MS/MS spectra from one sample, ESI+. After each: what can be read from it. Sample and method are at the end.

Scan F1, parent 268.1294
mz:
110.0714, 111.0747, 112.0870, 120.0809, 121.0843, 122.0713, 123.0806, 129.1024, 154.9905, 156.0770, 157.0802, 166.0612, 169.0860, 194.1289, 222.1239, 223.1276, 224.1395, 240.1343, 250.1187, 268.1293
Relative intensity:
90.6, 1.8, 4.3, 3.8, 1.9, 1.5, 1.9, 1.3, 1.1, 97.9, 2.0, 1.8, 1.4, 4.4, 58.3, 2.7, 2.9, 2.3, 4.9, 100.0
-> Assigned ions: 156.0770 C6H10N3O2+, 110.0714 C5H8N3+. Ion C12H18N3O4+, likely [M+H]+ of C12H17N3O4; structure open. Likely class: Carboxylic acids and derivatives. RT 1.5 min.

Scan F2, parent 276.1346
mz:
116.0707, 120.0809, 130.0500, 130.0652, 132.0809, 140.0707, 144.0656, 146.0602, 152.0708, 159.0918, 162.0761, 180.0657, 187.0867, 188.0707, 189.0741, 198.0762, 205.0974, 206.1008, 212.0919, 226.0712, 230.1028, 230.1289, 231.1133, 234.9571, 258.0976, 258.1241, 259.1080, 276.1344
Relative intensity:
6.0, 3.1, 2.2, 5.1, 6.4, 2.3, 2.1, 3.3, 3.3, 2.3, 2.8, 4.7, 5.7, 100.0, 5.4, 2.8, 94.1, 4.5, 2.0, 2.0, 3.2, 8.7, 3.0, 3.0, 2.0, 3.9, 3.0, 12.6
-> Assigned ions: 230.1289 C13H16N3O+, 205.0974 C11H13N2O2+, 188.0707 C11H10NO2+, 132.0809 C9H10N+. Ion formula C14H18N3O3+; adduct and structure open. Likely class: Carboxylic acids and derivatives. RT 1.7 min.

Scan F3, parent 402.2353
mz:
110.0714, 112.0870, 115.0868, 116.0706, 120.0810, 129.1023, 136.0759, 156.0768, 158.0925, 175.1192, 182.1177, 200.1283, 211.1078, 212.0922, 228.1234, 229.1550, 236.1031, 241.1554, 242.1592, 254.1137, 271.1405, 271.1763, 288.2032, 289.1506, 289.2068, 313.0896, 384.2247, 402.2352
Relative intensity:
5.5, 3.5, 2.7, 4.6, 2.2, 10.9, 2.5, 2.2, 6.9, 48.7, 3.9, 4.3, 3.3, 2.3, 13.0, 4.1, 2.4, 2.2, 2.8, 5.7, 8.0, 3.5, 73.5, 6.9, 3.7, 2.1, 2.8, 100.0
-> Ion C17H32N5O6+, likely [M+H]+ of C17H31N5O6; structure open. RT 1.8 min.

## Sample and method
Species: Variovorax sp. GV051
MS platform: Q Exactive
Sample metadata: method: C18 reverse phase, positive mode, Q Exactive; extract: methanol-water (1:1); strain: Variovorax sp. GV051; material: culture supernatant; medium: R2A
Project: Populus trees 153 microbial isolates
Accession: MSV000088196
